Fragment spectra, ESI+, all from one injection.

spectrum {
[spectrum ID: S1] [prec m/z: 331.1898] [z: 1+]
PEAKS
331.191 164 = C20H27O4+ precursor
285.184 432 = C19H25O2+ loss of CH2O2
268.177 274
267.174 1000 = C19H23O+ loss of CH2O2 + H2O
211.112 547 = C15H15O+
209.133 147 = C16H17+
107.086 133 = C8H11+
95.086 154 = C7H11+
85.029 136 = C4H5O2+
81.070 139 = C6H9+
}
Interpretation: Ion formula C20H27O4+; adduct and structure open. Retention 3.4 min.

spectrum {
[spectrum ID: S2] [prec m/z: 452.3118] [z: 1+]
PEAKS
452.312 1000 = C24H42N3O5+ precursor
408.326 22
407.310 48
406.307 186 = C23H40N3O3+ loss of CH2O2
156.077 333 = C6H10N3O2+
112.087 76 = C5H10N3+
111.075 34
110.071 717 = C5H8N3+
95.060 88 = C5H7N2+
83.061 45 = C4H7N2+
}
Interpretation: C24H42N3O5+; most likely C24H41N3O5 as [M+H]+. No structure assigned. Likely class: Carboxylic acids and derivatives. Retention 3.4 min.
Ranked candidates for C24H41N3O5 [M+H]+: O=C(O)CCCCCCCCCCCCCCCCC(=O)NC(Cc1cnc[nH]1)C(=O)O (in silico): 0.09; O=C(CCCCCCCC1OC1CCCCCCCCO)NC(Cc1cnc[nH]1)C(=O)O (in silico): 0.05; not listed: 0.86

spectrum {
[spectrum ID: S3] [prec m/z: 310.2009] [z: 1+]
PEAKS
310.201 337 = C17H28NO4+ precursor
281.092 91
275.200 75
263.081 211
149.096 60 = C10H13O+
121.101 150 = C9H13+
93.070 106 = C7H9+
85.029 1000 = C4H5O2+
79.054 67 = C6H7+
60.081 61 = C3H10N+
}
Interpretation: acylcarnitine; CAR 10:3; C17H27NO4; [M+H]+. Double-bond position and branching are not determined. Retention 3.3 min.

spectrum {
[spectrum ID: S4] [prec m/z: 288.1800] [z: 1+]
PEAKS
270.170 747 = C14H24NO4+ loss of H2O
153.127 550 = C10H17O+
149.133 694 = C11H17+
135.117 283 = C10H15+
128.107 868 = C7H14NO+
113.096 293 = C7H13O+
93.070 330 = C7H9+
86.097 735 = C5H12N+
81.070 317 = C6H9+
76.040 1000 = C2H6NO2+
}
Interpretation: C14H26NO5+; most likely C14H25NO5 as [M+H]+. No structure assigned. Likely class: Carboxylic acids and derivatives. Retention 3.2 min.

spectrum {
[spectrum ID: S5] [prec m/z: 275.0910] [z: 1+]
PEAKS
275.091 114 = C15H15O5+ precursor
229.086 49 = C14H13O3+ loss of CH2O2
166.058 104
165.055 1000 = C9H9O3+
148.047 79
147.044 753 = C9H7O2+
138.063 65
137.060 738 = C8H9O2+
137.024 69 = C7H5O3+
119.049 89 = C8H7O+
}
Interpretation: C15H15O5+; most likely C15H14O5 as [M+H]+. No structure assigned. Likely class: Stilbenes. Retention 3.4 min.
Ranked candidates for C15H14O5 [M+H]+: 1,2-bis(3,4-dihydroxyphenyl)propan-1-one, CC(C(=O)c1ccc(O)c(O)c1)c1ccc(O)c(O)c1: 0.18; not listed: 0.82

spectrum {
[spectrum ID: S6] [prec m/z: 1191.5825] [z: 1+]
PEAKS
247.081 504 = C10H15O7+
229.071 154 = C10H13O6+
187.060 586 = C8H11O5+
169.049 187 = C8H9O4+
141.018 273 = C6H5O4+
127.039 984 = C6H7O3+
109.028 1000 = C6H5O2+
97.028 352 = C5H5O2+
85.029 397 = C4H5O2+
81.034 172 = C5H5O+
}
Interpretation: Ion formula C57H91O26+; adduct and structure open. Likely class: Organooxygen compounds. Retention 3.4 min.

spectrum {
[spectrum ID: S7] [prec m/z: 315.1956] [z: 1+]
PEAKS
315.195 1000 = C20H27O3+ precursor
251.179 79 = C19H23+ loss of CH2O2 + H2O
209.133 35 = C16H17+
195.117 36 = C15H15+
159.117 37 = C12H15+
146.105 82
145.101 648 = C11H13+
119.086 44 = C9H11+
93.070 48 = C7H9+
81.070 34 = C6H9+
}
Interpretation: Ion formula C20H27O3+; adduct and structure open. Retention 3.3 min.

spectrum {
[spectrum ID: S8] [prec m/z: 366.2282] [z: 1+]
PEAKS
332.193 98
331.190 383 = C20H27O4+ loss of H2O + NH3
313.179 192 = C20H25O3+ loss of 2 H2O + NH3
286.188 56
285.184 235 = C19H25O2+ loss of CH7NO3
268.177 225
267.174 1000 = C19H23O+ loss of CH9NO4
249.164 78 = C19H21+
211.112 248
209.132 94
}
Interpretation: C20H32NO5+; most likely C20H28O5 as [M+NH4]+. No structure assigned. Likely class: Prenol lipids. Retention 3.2 min.

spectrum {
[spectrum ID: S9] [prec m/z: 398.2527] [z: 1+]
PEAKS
398.255 1000 = C21H36NO6+ precursor
381.311 165
219.138 145 = C14H19O2+
135.080 217 = C9H11O+
121.065 199 = C8H9O+
93.070 149 = C7H9+
85.029 627 = C4H5O2+
81.070 185 = C6H9+
67.055 136 = C5H7+
60.081 239 = C3H10N+
}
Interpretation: Lipid: CAR 14:3;O2 (C21H35NO6, [M+H]+). Retention 3.4 min.

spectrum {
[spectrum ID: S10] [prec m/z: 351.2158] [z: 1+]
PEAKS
351.216 1000 = C20H31O5+ precursor
333.205 612 = C20H29O4+ loss of H2O
315.195 257 = C20H27O3+ loss of 2 H2O
303.195 434 = C19H27O3+ loss of CH4O2
287.200 295 = C19H27O2+ loss of CH2O2 + H2O
269.190 320 = C19H25O+ loss of CH6O4
257.189 226 = C18H25O+ loss of C2H6O4
147.044 438 = C9H7O2+
126.022 386
107.085 210 = C8H11+
}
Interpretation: Precursor ion composition C20H31O5+; no structure assigned. Retention 3.4 min.

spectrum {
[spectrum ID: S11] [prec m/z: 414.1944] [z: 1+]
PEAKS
289.180 81 = C18H25O3+
276.126 124 = C12H22NO4S+
264.126 201 = C11H22NO4S+
233.154 239 = C15H21O2+
191.107 167 = C12H15O2+
163.075 84 = C10H11O2+
152.079 94
151.075 1000 = C9H11O2+
139.112 75 = C9H15O+
126.022 409 = C2H8NO3S+
}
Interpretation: C20H32NO6S+; most likely C20H31NO6S as [M+H]+. No structure assigned. Likely class: Benzopyrans. Retention 3.4 min.
Ranked candidates for C20H31NO6S [M+H]+: Cc1c(O)cc2c(c1C)OC(C)(CCCC(C)C(=O)NCCS(=O)(=O)O)CC2 (in silico): 0.21; not listed: 0.79

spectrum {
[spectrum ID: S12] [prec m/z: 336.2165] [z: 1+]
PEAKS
336.216 416 = C19H30NO4+ precursor
277.143 134 = C16H21O4+ loss of C3H9N
147.117 277 = C11H15+
119.086 92 = C9H11+
107.085 89 = C8H11+
105.070 108 = C8H9+
95.085 111 = C7H11+
85.029 1000 = C4H5O2+
81.070 113 = C6H9+
60.081 99 = C3H10N+
}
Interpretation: Ion formula C19H30NO4+; adduct and structure open. Likely class: Fatty Acyls. Retention 3.4 min.

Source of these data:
Organism: Mus musculus
MS platform: Q Exactive
Preparation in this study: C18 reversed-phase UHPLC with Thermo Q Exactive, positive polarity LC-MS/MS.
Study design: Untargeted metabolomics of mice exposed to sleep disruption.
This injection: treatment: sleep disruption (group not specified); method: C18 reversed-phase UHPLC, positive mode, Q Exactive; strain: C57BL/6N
Study: ONR MouseStudy
Tags: Sleep disruption
